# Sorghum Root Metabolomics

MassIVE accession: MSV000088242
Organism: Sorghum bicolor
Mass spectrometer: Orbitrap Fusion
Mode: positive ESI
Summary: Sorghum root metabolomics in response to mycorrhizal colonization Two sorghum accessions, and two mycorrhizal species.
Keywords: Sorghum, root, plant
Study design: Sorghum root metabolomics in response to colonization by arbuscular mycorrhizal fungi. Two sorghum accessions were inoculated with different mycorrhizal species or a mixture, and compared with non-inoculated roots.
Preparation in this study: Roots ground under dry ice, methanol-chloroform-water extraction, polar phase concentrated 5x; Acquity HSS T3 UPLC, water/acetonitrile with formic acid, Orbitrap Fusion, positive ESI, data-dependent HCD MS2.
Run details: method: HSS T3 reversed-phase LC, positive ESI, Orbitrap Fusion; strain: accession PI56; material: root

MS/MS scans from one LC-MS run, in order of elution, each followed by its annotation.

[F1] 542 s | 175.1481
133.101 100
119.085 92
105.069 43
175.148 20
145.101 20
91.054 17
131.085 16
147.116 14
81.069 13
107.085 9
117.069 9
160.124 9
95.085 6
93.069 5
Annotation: The ion is C13H19+. Estimated probability 1.00.
Fragment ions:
m/z 175.148 C13H19+ precursor
m/z 147.116 C11H15+ (C2H4 lost)
m/z 145.101 C11H13+ (C2H6 lost)
m/z 133.101 C10H13+ (C3H6 lost)
m/z 131.085 C10H11+ (C3H8 lost)
m/z 119.085 C9H11+ (C4H8 lost)
m/z 117.069 C9H9+ (C4H10 lost)
m/z 107.085 C8H11+ (C5H8 lost)
m/z 105.069 C8H9+ (C5H10 lost)
m/z 95.085 C7H11+ (C6H8 lost)
m/z 93.069 C7H9+ (C6H10 lost)
m/z 91.054 C7H7+ (C6H12 lost)
m/z 81.069 C6H9+ (C7H10 lost)

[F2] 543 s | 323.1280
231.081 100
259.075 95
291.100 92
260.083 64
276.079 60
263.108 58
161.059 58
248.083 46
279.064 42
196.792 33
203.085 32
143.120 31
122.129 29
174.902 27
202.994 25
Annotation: The ion is C20H19O4+. Estimated probability 1.00.
Fragment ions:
m/z 291.100 C19H15O3+ (CH4O lost)
m/z 279.064 C17H11O4+ (C3H8 lost)
m/z 259.075 C18H11O2+ (C2H8O2 lost)
m/z 248.083 C17H12O2+•
m/z 231.081 C17H11O+ (C3H8O3 lost)
m/z 203.085 C16H11+ (C4H8O4 lost)
m/z 161.059 C10H9O2+ (C10H10O2 lost)

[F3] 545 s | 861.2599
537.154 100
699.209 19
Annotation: No confident match or formula.

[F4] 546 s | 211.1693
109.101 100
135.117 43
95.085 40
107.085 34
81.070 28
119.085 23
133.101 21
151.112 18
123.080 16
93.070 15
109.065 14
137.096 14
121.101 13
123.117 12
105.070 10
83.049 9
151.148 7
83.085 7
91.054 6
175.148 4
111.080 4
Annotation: The ion is C13H23O2+. Estimated probability 1.00.
Fragment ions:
m/z 175.148 C13H19+ (2 H2O lost)
m/z 151.148 C11H19+ (C2H4O2 lost)
m/z 151.112 C10H15O+ (C3H8O lost)
m/z 137.096 C9H13O+ (C4H10O lost)
m/z 135.117 C10H15+ (C3H8O2 lost)
m/z 133.101 C10H13+ (C3H10O2 lost)
m/z 123.117 C9H15+ (C4H8O2 lost)
m/z 123.080 C8H11O+ (C5H12O lost)
m/z 121.101 C9H13+ (C4H10O2 lost)
m/z 111.080 C7H11O+ (C6H12O lost)
m/z 109.101 C8H13+ (C5H10O2 lost)
m/z 109.065 C7H9O+ (C6H14O lost)
m/z 107.085 C8H11+ (C5H12O2 lost)
m/z 105.070 C8H9+ (C5H14O2 lost)
m/z 95.085 C7H11+ (C6H12O2 lost)
m/z 93.070 C7H9+ (C6H14O2 lost)
m/z 91.054 C7H7+ (C6H16O2 lost)
m/z 83.085 C6H11+ (C7H12O2 lost)
m/z 83.049 C5H7O+ (C8H16O lost)
m/z 81.070 C6H9+ (C7H14O2 lost)

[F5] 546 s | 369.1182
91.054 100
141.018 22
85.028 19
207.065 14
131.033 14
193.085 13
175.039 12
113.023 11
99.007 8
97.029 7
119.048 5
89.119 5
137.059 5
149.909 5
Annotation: The ion is C17H21O9+. Class: Organooxygen compounds. Estimated probability 0.96.
Fragment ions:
m/z 207.065 C11H11O4+ (C6H10O5 lost)
m/z 193.085 C11H13O3+ (C6H8O6 lost)
m/z 175.039 C10H7O3+ (C7H14O6 lost)
m/z 141.018 C6H5O4+
m/z 137.059 C8H9O2+
m/z 131.033 C5H7O4+
m/z 119.048 C8H7O+
m/z 113.023 C5H5O3+
m/z 99.007 C4H3O3+
m/z 97.029 C5H5O2+
m/z 91.054 C7H7+
m/z 85.028 C4H5O2+

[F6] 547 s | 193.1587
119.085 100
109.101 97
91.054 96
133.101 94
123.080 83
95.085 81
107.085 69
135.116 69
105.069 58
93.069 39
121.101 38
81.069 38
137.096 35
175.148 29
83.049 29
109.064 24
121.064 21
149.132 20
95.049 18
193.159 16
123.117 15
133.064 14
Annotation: The ion is C13H21O+. Estimated probability 1.00.
Fragment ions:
m/z 193.159 C13H21O+ precursor
m/z 175.148 C13H19+ (H2O lost)
m/z 149.132 C11H17+ (C2H4O lost)
m/z 137.096 C9H13O+ (C4H8 lost)
m/z 135.116 C10H15+ (C3H6O lost)
m/z 133.101 C10H13+ (C3H8O lost)
m/z 123.117 C9H15+ (C4H6O lost)
m/z 123.080 C8H11O+ (C5H10 lost)
m/z 121.101 C9H13+ (C4H8O lost)
m/z 121.064 C8H9O+ (C5H12 lost)
m/z 119.085 C9H11+ (C4H10O lost)
m/z 109.101 C8H13+ (C5H8O lost)
m/z 109.064 C7H9O+ (C6H12 lost)
m/z 107.085 C8H11+ (C5H10O lost)
m/z 105.069 C8H9+ (C5H12O lost)
m/z 95.085 C7H11+ (C6H10O lost)
m/z 95.049 C6H7O+ (C7H14 lost)
m/z 93.069 C7H9+ (C6H12O lost)
m/z 91.054 C7H7+ (C6H14O lost)
m/z 83.049 C5H7O+ (C8H14 lost)
m/z 81.069 C6H9+ (C7H12O lost)

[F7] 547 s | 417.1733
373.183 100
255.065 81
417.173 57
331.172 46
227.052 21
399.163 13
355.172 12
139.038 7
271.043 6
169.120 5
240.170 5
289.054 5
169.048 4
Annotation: Likely formula C17H30O10 ([M+Na]+, ion C17H30NaO10+). Class: Fatty Acyls. Estimated probability 0.96.
Fragment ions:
m/z 417.173 C17H30NaO10+ precursor
m/z 373.183 C16H30NaO8+ (CO2 lost)
m/z 355.172 C16H28NaO7+ (CH2O3 lost)
m/z 331.172 C14H28NaO7+ (C3H2O3 lost)
m/z 227.052 C8H12NaO6+ (C9H18O4 lost)
m/z 169.120 C8H18NaO2+
m/z 139.038 C7H7O3+

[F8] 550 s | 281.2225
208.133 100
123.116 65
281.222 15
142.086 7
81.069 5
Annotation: Likely formula C16H28N2O2 ([M+H]+, ion C16H29N2O2+). Estimated probability 0.97.
Possible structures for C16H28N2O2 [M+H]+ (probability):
23% CC(C)C1CC(=O)N(C2CC(C)(C)NC(C)(C)C2)C1=O
8% CCCC1CC(=O)N(C2CC(C)(C)NC(C)(C)C2)C1=O
69% something else
Fragment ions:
m/z 281.222 C16H29N2O2+ precursor
m/z 208.133 C12H18NO2+ (C4H11N lost)
m/z 142.086 C7H12NO2+ (C9H17N lost)
m/z 123.116 C9H15+ (C7H14N2O2 lost)
m/z 81.069 C6H9+

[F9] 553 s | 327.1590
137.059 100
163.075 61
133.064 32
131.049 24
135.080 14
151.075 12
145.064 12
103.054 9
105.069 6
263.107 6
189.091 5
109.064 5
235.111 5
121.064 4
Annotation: The ion is C20H23O4+. Estimated probability 1.00.
Possible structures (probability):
30% Secoisolariciresinol, COc1cc(CC(CO)C(CO)Cc2ccc(O)c(OC)c2)ccc1O as [M+H-2H2O]+
3% COc1ccc2c(c1)CC(C1COc3ccc(OC)cc3C1)CO2 as [M+H]+
67% something else
Fragment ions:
m/z 235.111 C17H15O+ (C3H8O3 lost)
m/z 189.091 C12H13O2+ (C8H10O2 lost)
m/z 163.075 C10H11O2+ (C10H12O2 lost)
m/z 151.075 C9H11O2+ (C11H12O2 lost)
m/z 145.064 C10H9O+ (C10H14O3 lost)
m/z 137.059 C8H9O2+ (C12H14O2 lost)
m/z 135.080 C9H11O+ (C11H12O3 lost)
m/z 133.064 C9H9O+ (C11H14O3 lost)
m/z 131.049 C9H7O+ (C11H16O3 lost)
m/z 121.064 C8H9O+
m/z 109.064 C7H9O+
m/z 105.069 C8H9+
m/z 103.054 C8H7+

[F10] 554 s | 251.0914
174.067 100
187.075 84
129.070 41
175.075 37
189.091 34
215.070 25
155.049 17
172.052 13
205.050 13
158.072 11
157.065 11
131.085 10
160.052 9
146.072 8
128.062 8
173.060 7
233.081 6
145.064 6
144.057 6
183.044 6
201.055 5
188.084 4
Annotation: Likely formula C13H14O5 ([M+H]+, ion C13H15O5+). Estimated probability 0.98.
Fragment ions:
m/z 233.081 C13H13O4+ (H2O lost)
m/z 215.070 C13H11O3+ (2 H2O lost)
m/z 205.050 C11H9O4+ (C2H6O lost)
m/z 201.055 C12H9O3+ (CH6O2 lost)
m/z 189.091 C12H13O2+ (CH2O3 lost)
m/z 187.075 C12H11O2+ (CH2O2 + H2O lost)
m/z 183.044 C12H7O2+ (CH8O3 lost)
m/z 175.075 C11H11O2+ (C2H4O3 lost)
m/z 174.067 C11H10O2+•
m/z 172.052 C11H8O2+•
m/z 158.072 C11H10O+•
m/z 157.065 C11H9O+ (C2H6O4 lost)
m/z 155.049 C11H7O+ (C2H8O4 lost)
m/z 145.064 C10H9O+ (C3H6O4 lost)
m/z 131.085 C10H11+ (C3H4O5 lost)
m/z 129.070 C10H9+ (C3H6O5 lost)

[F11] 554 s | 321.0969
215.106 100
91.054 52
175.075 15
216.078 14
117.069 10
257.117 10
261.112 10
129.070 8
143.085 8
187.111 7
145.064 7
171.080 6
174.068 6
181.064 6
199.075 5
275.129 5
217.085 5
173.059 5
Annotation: Ion formula probably C16H17O7+. Estimated probability 0.52.
Fragment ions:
m/z 217.085 C13H13O3+ (C3H4O4 lost)
m/z 216.078 C13H12O3+•
m/z 215.106 C14H15O2+ (C2H2O5 lost)
m/z 199.075 C13H11O2+ (C3H6O5 lost)
m/z 187.111 C13H15O+ (C3H2O6 lost)
m/z 181.064 C13H9O+ (C3H8O6 lost)
m/z 175.075 C11H11O2+ (C5H6O5 lost)
m/z 173.059 C11H9O2+ (C5H8O5 lost)
m/z 171.080 C12H11O+ (C4H6O6 lost)
m/z 145.064 C10H9O+ (C6H8O6 lost)
m/z 143.085 C11H11+ (C5H6O7 lost)
m/z 129.070 C10H9+ (C6H8O7 lost)
m/z 117.069 C9H9+
m/z 91.054 C7H7+

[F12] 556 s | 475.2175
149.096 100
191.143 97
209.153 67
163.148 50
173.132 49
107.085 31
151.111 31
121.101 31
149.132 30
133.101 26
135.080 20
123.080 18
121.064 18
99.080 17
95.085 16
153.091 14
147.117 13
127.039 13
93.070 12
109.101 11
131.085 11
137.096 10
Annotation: The ion is C22H35O11+. Estimated probability 1.00.
Fragment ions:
m/z 209.153 C13H21O2+
m/z 191.143 C13H19O+
m/z 173.132 C13H17+
m/z 163.148 C12H19+
m/z 153.091 C9H13O2+
m/z 151.111 C10H15O+
m/z 149.132 C11H17+
m/z 149.096 C10H13O+
m/z 147.117 C11H15+
m/z 137.096 C9H13O+
m/z 135.080 C9H11O+
m/z 133.101 C10H13+
m/z 131.085 C10H11+
m/z 127.039 C6H7O3+
m/z 123.080 C8H11O+
m/z 121.101 C9H13+
m/z 121.064 C8H9O+
m/z 109.101 C8H13+
m/z 107.085 C8H11+
m/z 99.080 C6H11O+
m/z 95.085 C7H11+
m/z 93.070 C7H9+

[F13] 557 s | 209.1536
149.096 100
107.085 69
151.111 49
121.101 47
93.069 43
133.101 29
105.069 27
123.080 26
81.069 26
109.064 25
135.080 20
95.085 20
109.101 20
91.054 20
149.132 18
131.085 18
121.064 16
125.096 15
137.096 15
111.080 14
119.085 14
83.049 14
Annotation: The ion is C13H21O2+. Estimated probability 1.00.
Fragment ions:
m/z 151.111 C10H15O+ (C3H6O lost)
m/z 149.132 C11H17+ (C2H4O2 lost)
m/z 149.096 C10H13O+ (C3H8O lost)
m/z 137.096 C9H13O+ (C4H8O lost)
m/z 135.080 C9H11O+ (C4H10O lost)
m/z 133.101 C10H13+ (C3H8O2 lost)
m/z 131.085 C10H11+ (C3H10O2 lost)
m/z 125.096 C8H13O+ (C5H8O lost)
m/z 123.080 C8H11O+ (C5H10O lost)
m/z 121.101 C9H13+ (C4H8O2 lost)
m/z 121.064 C8H9O+ (C5H12O lost)
m/z 119.085 C9H11+ (C4H10O2 lost)
m/z 111.080 C7H11O+ (C6H10O lost)
m/z 109.101 C8H13+ (C5H8O2 lost)
m/z 109.064 C7H9O+ (C6H12O lost)
m/z 107.085 C8H11+ (C5H10O2 lost)
m/z 105.069 C8H9+ (C5H12O2 lost)
m/z 95.085 C7H11+ (C6H10O2 lost)
m/z 93.069 C7H9+ (C6H12O2 lost)
m/z 91.054 C7H7+ (C6H14O2 lost)
m/z 83.049 C5H7O+ (C8H14O lost)
m/z 81.069 C6H9+ (C7H12O2 lost)

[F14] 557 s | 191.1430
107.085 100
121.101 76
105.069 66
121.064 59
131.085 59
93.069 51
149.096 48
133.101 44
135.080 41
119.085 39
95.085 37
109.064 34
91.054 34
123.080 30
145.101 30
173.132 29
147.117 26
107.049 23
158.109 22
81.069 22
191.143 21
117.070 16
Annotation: The ion is C13H19O+. Estimated probability 1.00.
Fragment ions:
m/z 191.143 C13H19O+ precursor
m/z 173.132 C13H17+ (H2O lost)
m/z 158.109 C12H14+•
m/z 149.096 C10H13O+ (C3H6 lost)
m/z 147.117 C11H15+ (C2H4O lost)
m/z 145.101 C11H13+ (C2H6O lost)
m/z 135.080 C9H11O+ (C4H8 lost)
m/z 133.101 C10H13+ (C3H6O lost)
m/z 131.085 C10H11+ (C3H8O lost)
m/z 123.080 C8H11O+ (C5H8 lost)
m/z 121.101 C9H13+ (C4H6O lost)
m/z 121.064 C8H9O+ (C5H10 lost)
m/z 119.085 C9H11+ (C4H8O lost)
m/z 117.070 C9H9+ (C4H10O lost)
m/z 109.064 C7H9O+ (C6H10 lost)
m/z 107.085 C8H11+ (C5H8O lost)
m/z 107.049 C7H7O+ (C6H12 lost)
m/z 105.069 C8H9+ (C5H10O lost)
m/z 95.085 C7H11+ (C6H8O lost)
m/z 93.069 C7H9+ (C6H10O lost)
m/z 91.054 C7H7+ (C6H12O lost)
m/z 81.069 C6H9+ (C7H10O lost)

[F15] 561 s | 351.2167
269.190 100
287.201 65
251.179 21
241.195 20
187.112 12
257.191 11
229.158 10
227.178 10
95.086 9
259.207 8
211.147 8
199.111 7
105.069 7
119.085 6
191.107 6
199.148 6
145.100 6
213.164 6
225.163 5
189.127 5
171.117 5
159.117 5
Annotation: Likely formula C20H30O5 ([M+H]+, ion C20H31O5+). Class: Prenol lipids. Estimated probability 0.94.
Fragment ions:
m/z 269.190 C19H25O+ (CH6O4 lost)
m/z 251.179 C19H23+ (CH8O5 lost)
m/z 241.195 C18H25+ (C2H6O5 lost)
m/z 229.158 C16H21O+ (C4H10O4 lost)
m/z 227.178 C17H23+ (C3H8O5 lost)
m/z 225.163 C17H21+ (C3H10O5 lost)
m/z 213.164 C16H21+ (C4H10O5 lost)
m/z 199.148 C15H19+ (C5H12O5 lost)
m/z 189.127 C13H17O+ (C7H14O4 lost)
m/z 187.112 C13H15O+ (C7H16O4 lost)
m/z 159.117 C12H15+ (C8H16O5 lost)
m/z 145.100 C11H13+
m/z 119.085 C9H11+
m/z 105.069 C8H9+
m/z 95.086 C7H11+

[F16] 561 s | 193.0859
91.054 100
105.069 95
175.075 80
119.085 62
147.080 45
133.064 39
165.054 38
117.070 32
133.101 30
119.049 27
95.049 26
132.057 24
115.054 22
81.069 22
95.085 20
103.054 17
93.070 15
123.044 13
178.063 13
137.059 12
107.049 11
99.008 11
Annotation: The ion is C11H13O3+. Estimated probability 1.00.
Fragment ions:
m/z 178.063 C10H10O3+•
m/z 175.075 C11H11O2+ (H2O lost)
m/z 165.054 C9H9O3+ (C2H4 lost)
m/z 147.080 C10H11O+ (CH2O2 lost)
m/z 137.059 C8H9O2+ (C3H4O lost)
m/z 133.064 C9H9O+ (C2H4O2 lost)
m/z 132.057 C9H8O+•
m/z 123.044 C7H7O2+ (C4H6O lost)
m/z 119.085 C9H11+ (C2H2O3 lost)
m/z 119.049 C8H7O+ (C3H6O2 lost)
m/z 117.070 C9H9+ (C2H4O3 lost)
m/z 115.054 C9H7+ (C2H6O3 lost)
m/z 107.049 C7H7O+ (C4H6O2 lost)
m/z 105.069 C8H9+ (C3H4O3 lost)
m/z 103.054 C8H7+ (C3H6O3 lost)
m/z 99.008 C4H3O3+ (C7H10 lost)
m/z 95.085 C7H11+ (C4H2O3 lost)
m/z 95.049 C6H7O+ (C5H6O2 lost)
m/z 93.070 C7H9+ (C4H4O3 lost)
m/z 91.054 C7H7+ (C4H6O3 lost)
m/z 81.069 C6H9+ (C5H4O3 lost)

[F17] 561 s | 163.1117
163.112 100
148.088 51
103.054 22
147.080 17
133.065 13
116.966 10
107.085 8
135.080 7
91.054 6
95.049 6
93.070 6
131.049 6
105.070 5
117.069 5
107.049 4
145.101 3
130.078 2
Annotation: The ion is C11H15O+. Estimated probability 1.00.
Fragment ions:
m/z 163.112 C11H15O+ precursor
m/z 148.088 C10H12O+•
m/z 147.080 C10H11O+ (CH4 lost)
m/z 145.101 C11H13+ (H2O lost)
m/z 135.080 C9H11O+ (C2H4 lost)
m/z 133.065 C9H9O+ (C2H6 lost)
m/z 117.069 C9H9+ (C2H6O lost)
m/z 107.085 C8H11+ (C3H4O lost)
m/z 107.049 C7H7O+ (C4H8 lost)
m/z 105.070 C8H9+ (C3H6O lost)
m/z 103.054 C8H7+ (C3H8O lost)
m/z 95.049 C6H7O+ (C5H8 lost)
m/z 93.070 C7H9+ (C4H6O lost)
m/z 91.054 C7H7+ (C4H8O lost)

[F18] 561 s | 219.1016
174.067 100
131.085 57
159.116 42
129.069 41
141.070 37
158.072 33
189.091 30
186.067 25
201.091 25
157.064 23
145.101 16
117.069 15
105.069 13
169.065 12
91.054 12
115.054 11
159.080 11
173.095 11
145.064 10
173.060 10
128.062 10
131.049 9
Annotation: The ion is C13H15O3+. Estimated probability 1.00.
Fragment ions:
m/z 201.091 C13H13O2+ (H2O lost)
m/z 189.091 C12H13O2+ (CH2O lost)
m/z 186.067 C12H10O2+•
m/z 174.067 C11H10O2+•
m/z 173.095 C12H13O+ (CH2O2 lost)
m/z 173.060 C11H9O2+ (C2H6O lost)
m/z 169.065 C12H9O+ (CH6O2 lost)
m/z 159.080 C11H11O+ (C2H4O2 lost)
m/z 158.072 C11H10O+•
m/z 157.064 C11H9O+ (C2H6O2 lost)
m/z 145.101 C11H13+ (C2H2O3 lost)
m/z 145.064 C10H9O+ (C3H6O2 lost)
m/z 141.070 C11H9+ (C2H6O3 lost)
m/z 131.085 C10H11+ (C3H4O3 lost)
m/z 131.049 C9H7O+ (C4H8O2 lost)
m/z 129.069 C10H9+ (C3H6O3 lost)
m/z 117.069 C9H9+ (C4H6O3 lost)
m/z 115.054 C9H7+ (C4H8O3 lost)
m/z 105.069 C8H9+ (C5H6O3 lost)
m/z 91.054 C7H7+ (C6H8O3 lost)

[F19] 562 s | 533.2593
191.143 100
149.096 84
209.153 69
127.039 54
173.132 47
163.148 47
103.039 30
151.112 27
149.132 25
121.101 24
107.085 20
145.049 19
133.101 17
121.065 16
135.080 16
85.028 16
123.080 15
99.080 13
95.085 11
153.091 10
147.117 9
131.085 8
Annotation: The ion is C25H41O12+. Estimated probability 1.00.
Fragment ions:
m/z 209.153 C13H21O2+
m/z 191.143 C13H19O+
m/z 173.132 C13H17+
m/z 163.148 C12H19+
m/z 153.091 C9H13O2+
m/z 151.112 C10H15O+
m/z 149.132 C11H17+
m/z 149.096 C10H13O+
m/z 147.117 C11H15+
m/z 145.049 C6H9O4+
m/z 135.080 C9H11O+
m/z 133.101 C10H13+
m/z 131.085 C10H11+
m/z 127.039 C6H7O3+
m/z 123.080 C8H11O+
m/z 121.101 C9H13+
m/z 121.065 C8H9O+
m/z 107.085 C8H11+
m/z 103.039 C4H7O3+
m/z 99.080 C6H11O+
m/z 95.085 C7H11+
m/z 85.028 C4H5O2+

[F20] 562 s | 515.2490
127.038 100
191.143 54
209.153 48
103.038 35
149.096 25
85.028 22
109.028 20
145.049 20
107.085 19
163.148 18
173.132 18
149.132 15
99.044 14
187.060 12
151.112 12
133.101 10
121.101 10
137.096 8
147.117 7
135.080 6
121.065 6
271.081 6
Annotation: Likely formula C25H38O11 ([M+H]+, ion C25H39O11+). Estimated probability 0.80.
Possible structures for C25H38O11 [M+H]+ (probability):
8% CC1=CC(=O)CC(C)(C)C1C=CC(C)OC1OC(CO)C(O)C(OC(=O)CC(C)(O)CC(=O)O)C1O (in silico)
6% CC1=CC(=O)CC(C)(C)C1C=CC(C)OC1OC(COC(=O)CC(C)(O)CC(=O)O)C(O)C(O)C1O (in silico)
86% something else
Fragment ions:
m/z 209.153 C13H21O2+
m/z 191.143 C13H19O+
m/z 187.060 C8H11O5+
m/z 173.132 C13H17+
m/z 163.148 C12H19+
m/z 151.112 C10H15O+
m/z 149.132 C11H17+
m/z 149.096 C10H13O+
m/z 147.117 C11H15+
m/z 145.049 C6H9O4+
m/z 137.096 C9H13O+
m/z 135.080 C9H11O+
m/z 133.101 C10H13+
m/z 127.038 C6H7O3+
m/z 121.101 C9H13+
m/z 121.065 C8H9O+
m/z 109.028 C6H5O2+
m/z 107.085 C8H11+
m/z 103.038 C4H7O3+
m/z 99.044 C5H7O2+
m/z 85.028 C4H5O2+
